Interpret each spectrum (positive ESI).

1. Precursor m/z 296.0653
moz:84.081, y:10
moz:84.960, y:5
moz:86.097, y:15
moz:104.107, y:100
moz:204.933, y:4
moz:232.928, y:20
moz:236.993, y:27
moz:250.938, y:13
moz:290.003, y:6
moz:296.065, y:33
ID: [M+K]+ of C8H20NO6P: Glycero-3-phosphocholine, C[N+](C)(C)CCOP(=O)([O-])OCC(O)CO. Likely class: Glycerophospholipids. Estimated probability 0.91. Eluted at 16 s.
Peak formulas, by exact mass: 84.081 C5H10N+; 86.097 C5H12N+; 104.107 C5H14NO+ choline; 236.993 C5H11KO6P+ from *CCOP(=O)([O-])OCC(O)CO; 296.065 precursor
Chance of each structure for C8H20NO6P [M+K]+: 0.91 Glycero-3-phosphocholine, C[N+](C)(C)CCOP(=O)([O-])OCC(O)CO; 0.09 something else

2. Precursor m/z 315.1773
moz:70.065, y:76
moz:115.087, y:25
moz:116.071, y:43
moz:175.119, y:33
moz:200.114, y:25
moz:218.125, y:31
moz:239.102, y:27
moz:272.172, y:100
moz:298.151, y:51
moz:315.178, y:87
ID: Likely formula C12H22N6O4 ([M+H]+, ion C12H23N6O4+). Likely class: Polypeptides. Estimated probability 0.99. Eluted at 22 s.
Peak formulas, by exact mass: 70.065 C4H8N+; 115.087 C5H11N2O+; 116.071 C5H10NO2+; 175.119 C6H15N4O2+; 200.114 C7H14N5O2+; 218.125 C7H16N5O3+ loss of C5H7NO; 272.172 C11H22N5O3+ loss of HNCO; 298.151 C12H20N5O4+ loss of NH3; 315.178 precursor

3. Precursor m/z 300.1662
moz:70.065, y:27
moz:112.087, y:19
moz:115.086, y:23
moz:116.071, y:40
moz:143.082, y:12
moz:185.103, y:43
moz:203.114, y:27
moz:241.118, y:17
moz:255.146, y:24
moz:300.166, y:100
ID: Likely formula C12H21N5O4 ([M+H]+, ion C12H22N5O4+). Estimated probability 0.97. Eluted at 23 s.
Peak formulas, by exact mass: 70.065 C4H8N+; 112.087 C5H10N3+; 115.086 C5H11N2O+; 116.071 C5H10NO2+; 143.082 C6H11N2O2+; 185.103 C7H13N4O2+; 203.114 C7H15N4O3+ loss of C5H7NO; 241.118 C11H17N2O4+ loss of CH5N3; 255.146 C11H19N4O3+ loss of CH3NO; 300.166 precursor
Chance of each structure for C12H21N5O4 [M+H]+: 0.15 N=C(N)NCCCC(NC=O)C(=O)N1CCCC1C(=O)O (in silico); 0.85 something else

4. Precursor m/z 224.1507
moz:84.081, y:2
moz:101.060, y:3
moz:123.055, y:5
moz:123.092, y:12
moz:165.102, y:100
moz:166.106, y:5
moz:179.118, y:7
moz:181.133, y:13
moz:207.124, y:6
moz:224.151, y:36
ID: Ion formula C10H18N5O+; adduct and structure open. Estimated probability 0.94. Eluted at 29 s.
Peak formulas, by exact mass: 123.055 C6H7N2O+; 123.092 C7H11N2+; 165.102 C9H13N2O+ loss of CH5N3; 207.124 C10H15N4O+ loss of NH3; 224.151 precursor

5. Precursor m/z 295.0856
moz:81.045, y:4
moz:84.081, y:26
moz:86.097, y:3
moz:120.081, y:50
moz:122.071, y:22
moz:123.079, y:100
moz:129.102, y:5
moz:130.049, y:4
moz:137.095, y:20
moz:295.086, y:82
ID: Likely formula C12H14N4O3S ([M+H]+, ion C12H15N4O3S+). Estimated probability 0.72. Eluted at 31 s.
Peak formulas, by exact mass: 84.081 C5H10N+; 120.081 C8H10N+; 122.071 C6H8N3+; 123.079 C6H9N3+•; 137.095 C7H11N3+•; 295.086 precursor
Chance of each structure for C12H14N4O3S [M+H]+: 0.13 Cc1ncc(Cn2c(C)c(CC(=O)O)sc2=O)c(N)n1 (in silico); 0.87 something else

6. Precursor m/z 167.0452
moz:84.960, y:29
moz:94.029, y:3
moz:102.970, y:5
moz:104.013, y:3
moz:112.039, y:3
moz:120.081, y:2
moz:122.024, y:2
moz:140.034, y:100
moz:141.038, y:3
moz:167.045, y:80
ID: Likely formula C7H6N2O3 ([M+H]+, ion C7H7N2O3+). Likely class: Pyridines and derivatives. Estimated probability 0.99. Eluted at 39 s.
Peak formulas, by exact mass: 140.034 C6H6NO3+ loss of HCN; 167.045 precursor
Chance of each structure for C7H6N2O3 [M+H]+: 0.12 6-carbamoylpyridine-2-carboxylic acid, NC(=O)c1cccc(C(=O)O)n1; 0.08 2-carbamoylpyridine-4-carboxylic acid, NC(=O)c1cc(C(=O)O)ccn1; 0.80 something else

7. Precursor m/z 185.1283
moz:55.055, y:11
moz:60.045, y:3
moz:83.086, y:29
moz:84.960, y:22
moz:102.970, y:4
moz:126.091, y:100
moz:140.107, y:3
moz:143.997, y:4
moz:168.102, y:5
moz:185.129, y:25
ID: Ion formula C9H17N2O2+; adduct and structure open. Estimated probability 0.94. Eluted at 104 s.
Peak formulas, by exact mass: 55.055 C4H7+; 83.086 C6H11+; 126.091 C7H12NO+ loss of C2H5NO; 168.102 C9H14NO2+ loss of NH3; 185.129 precursor

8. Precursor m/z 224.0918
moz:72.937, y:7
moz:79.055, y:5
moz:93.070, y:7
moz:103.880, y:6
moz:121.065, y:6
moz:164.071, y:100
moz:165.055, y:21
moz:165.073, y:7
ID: Ion formula C11H14NO4+; adduct and structure open. Estimated probability 1.00. Eluted at 139 s.
Peak formulas, by exact mass: 79.055 C6H7+; 93.070 C7H9+; 121.065 C8H9O+; 164.071 C9H10NO2+ loss of C2H4O2; 165.055 C9H9O3+ loss of C2H5NO

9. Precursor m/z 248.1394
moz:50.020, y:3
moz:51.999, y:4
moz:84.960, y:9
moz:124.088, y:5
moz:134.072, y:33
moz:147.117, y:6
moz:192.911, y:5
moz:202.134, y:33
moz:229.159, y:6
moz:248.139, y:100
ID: Likely formula C13H17N3O2 ([M+H]+, ion C13H18N3O2+). Likely class: Carboxylic acids and derivatives. Estimated probability 0.96. Eluted at 183 s.
Peak formulas, by exact mass: 124.088 C6H10N3+; 134.072 C7H8N3+; 147.117 C11H15+; 202.134 C12H16N3+ loss of CH2O2; 248.139 precursor
Chance of each structure for C13H17N3O2 [M+H]+: 0.21 2-(1H-benzimidazol-2-ylamino)-3-methylpentanoic acid, CCC(C)C(Nc1nc2ccccc2[nH]1)C(=O)O; 0.07 2-(1H-benzimidazol-2-ylamino)-4-methylpentanoic acid, CC(C)CC(Nc1nc2ccccc2[nH]1)C(=O)O; 0.72 something else

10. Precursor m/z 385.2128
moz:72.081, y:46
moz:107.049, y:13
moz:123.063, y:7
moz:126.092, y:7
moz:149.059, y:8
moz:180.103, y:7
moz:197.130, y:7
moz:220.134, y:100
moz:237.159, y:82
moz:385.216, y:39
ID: Ion formula C22H29N2O4+; adduct and structure open. Estimated probability 0.98. Eluted at 204 s.
Peak formulas, by exact mass: 72.081 C4H10N+; 107.049 C7H7O+; 126.092 C7H12NO+; 149.059 C9H9O2+; 220.134 C13H18NO2+; 237.159 C13H21N2O2+; 385.216 precursor

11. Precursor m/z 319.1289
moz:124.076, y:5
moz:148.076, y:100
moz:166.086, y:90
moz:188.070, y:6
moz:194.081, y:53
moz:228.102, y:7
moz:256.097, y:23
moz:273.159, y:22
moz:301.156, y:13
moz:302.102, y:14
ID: Ion formula probably C16H19N2O5+. Estimated probability 0.59. Eluted at 210 s.
Peak formulas, by exact mass: 124.076 C7H10NO+; 148.076 C9H10NO+; 166.086 C9H12NO2+; 188.070 C11H10NO2+; 194.081 C10H12NO3+; 228.102 C14H14NO2+ loss of C2H5NO3; 256.097 C15H14NO3+ loss of CH5NO2; 302.102 C16H16NO5+ loss of NH3

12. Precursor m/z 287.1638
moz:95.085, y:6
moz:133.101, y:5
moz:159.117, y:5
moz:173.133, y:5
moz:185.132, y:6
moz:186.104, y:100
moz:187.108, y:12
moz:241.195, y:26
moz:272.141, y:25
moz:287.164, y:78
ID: Ion formula probably C18H23O3+. Estimated probability 0.89. Eluted at 225 s.
Peak formulas, by exact mass: 95.085 C7H11+; 133.101 C10H13+; 159.117 C12H15+; 173.133 C13H17+; 185.132 C14H17+; 186.104 C13H14O+•; 272.141 C17H20O3+•; 287.164 precursor

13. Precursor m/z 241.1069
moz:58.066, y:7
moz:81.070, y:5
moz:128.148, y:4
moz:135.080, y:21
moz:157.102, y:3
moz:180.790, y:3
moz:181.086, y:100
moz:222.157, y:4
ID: Ion formula C12H17O5+; adduct and structure open. Estimated probability 0.93. Eluted at 227 s.
Peak formulas, by exact mass: 81.070 C6H9+; 135.080 C9H11O+; 181.086 C10H13O3+ loss of C2H4O2

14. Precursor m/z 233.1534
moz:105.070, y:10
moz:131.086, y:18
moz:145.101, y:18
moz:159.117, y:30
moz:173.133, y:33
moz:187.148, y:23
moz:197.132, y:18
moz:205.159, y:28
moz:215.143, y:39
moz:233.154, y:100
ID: Ion formula C15H21O2+; adduct and structure open. Estimated probability 1.00. Eluted at 229 s.
Peak formulas, by exact mass: 105.070 C8H9+; 131.086 C10H11+; 145.101 C11H13+ loss of C4H8O2; 159.117 C12H15+ loss of C3H6O2; 173.133 C13H17+ loss of C2H4O2; 187.148 C14H19+ loss of CH2O2; 197.132 C15H17+ loss of 2 H2O; 205.159 C14H21O+ loss of CO; 215.143 C15H19O+ loss of H2O; 233.154 precursor

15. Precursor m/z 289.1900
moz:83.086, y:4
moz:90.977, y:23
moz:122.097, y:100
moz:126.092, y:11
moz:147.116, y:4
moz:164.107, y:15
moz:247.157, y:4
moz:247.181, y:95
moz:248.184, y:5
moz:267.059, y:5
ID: Ion formula C17H25N2O2+; adduct and structure open. Estimated probability 0.97. Eluted at 247 s.
Peak formulas, by exact mass: 83.086 C6H11+; 122.097 C8H12N+; 126.092 C7H12NO+; 164.107 C10H14NO+; 247.181 C15H23N2O+ loss of C2H2O

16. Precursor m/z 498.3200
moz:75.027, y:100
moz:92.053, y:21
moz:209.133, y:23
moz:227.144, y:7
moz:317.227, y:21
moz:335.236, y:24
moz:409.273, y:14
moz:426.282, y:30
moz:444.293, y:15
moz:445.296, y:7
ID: Not annotated. Eluted at 251 s.

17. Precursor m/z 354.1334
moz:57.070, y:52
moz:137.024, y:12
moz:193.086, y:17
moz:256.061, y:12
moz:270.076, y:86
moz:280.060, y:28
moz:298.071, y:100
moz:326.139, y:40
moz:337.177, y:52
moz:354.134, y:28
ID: Ion formula C20H20NO5+; adduct and structure open. Estimated probability 0.98. Eluted at 276 s.
Peak formulas, by exact mass: 57.070 C4H9+; 137.024 C7H5O3+; 193.086 C11H13O3+; 256.061 C14H10NO4+ loss of C6H10O; 270.076 C15H12NO4+ loss of C5H8O; 280.060 C16H10NO4+ loss of C4H10O; 298.071 C16H12NO5+ loss of C4H8; 326.139 C19H20NO4+ loss of CO; 354.134 precursor

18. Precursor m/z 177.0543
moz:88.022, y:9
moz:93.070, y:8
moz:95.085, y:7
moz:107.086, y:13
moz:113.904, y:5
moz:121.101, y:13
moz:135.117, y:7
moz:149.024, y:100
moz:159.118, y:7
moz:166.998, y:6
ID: Ion formula C10H9O3+; adduct and structure open. Estimated probability 0.96. Eluted at 300 s.
Peak formulas, by exact mass: 93.070 C7H9+ loss of C3O3; 149.024 C8H5O3+ loss of C2H4
Chance of each structure for C10H10O4 [M+H-H2O]+: 0.19 Monoethyl phthalate, CCOC(=O)c1ccccc1C(=O)O; 0.81 something else

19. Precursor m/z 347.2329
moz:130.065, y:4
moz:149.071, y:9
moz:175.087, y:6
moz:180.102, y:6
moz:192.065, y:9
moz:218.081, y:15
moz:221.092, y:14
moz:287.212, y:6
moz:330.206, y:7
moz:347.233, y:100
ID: Likely formula C20H30N2O3 ([M+H]+, ion C20H31N2O3+). Estimated probability 0.89. Eluted at 300 s.
Peak formulas, by exact mass: 130.065 C9H8N+; 149.071 C8H9N2O+; 175.087 C10H11N2O+; 180.102 C10H14NO2+; 192.065 C10H10NO3+; 218.081 C12H12NO3+; 221.092 C11H13N2O3+; 287.212 C18H27N2O+ loss of C2H4O2; 330.206 C20H28NO3+ loss of NH3; 347.233 precursor

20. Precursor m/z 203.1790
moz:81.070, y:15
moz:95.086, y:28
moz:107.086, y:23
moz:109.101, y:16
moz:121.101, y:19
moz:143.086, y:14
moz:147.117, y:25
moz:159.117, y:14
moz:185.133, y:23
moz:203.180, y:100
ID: Ion formula C15H23+; adduct and structure open. Estimated probability 1.00. Eluted at 307 s.
Peak formulas, by exact mass: 81.070 C6H9+; 95.086 C7H11+; 107.086 C8H11+ loss of C7H12; 109.101 C8H13+ loss of C7H10; 121.101 C9H13+ loss of C6H10; 147.117 C11H15+ loss of C4H8; 159.117 C12H15+ loss of C3H8; 203.180 precursor

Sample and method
Organism or sample type: Rattus norvegicus
MS platform: Q Exactive
Study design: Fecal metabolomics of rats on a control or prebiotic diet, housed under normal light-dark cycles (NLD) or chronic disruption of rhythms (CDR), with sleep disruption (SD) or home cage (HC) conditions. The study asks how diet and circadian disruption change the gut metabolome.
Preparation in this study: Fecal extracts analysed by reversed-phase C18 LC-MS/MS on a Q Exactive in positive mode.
Material: feces
Treatment: control diet
Setting: normal light-dark cycle
Title: ONR Primary - Rat - fecal
Keywords: ONR, Stool, metabolomics, sleep, GNPS
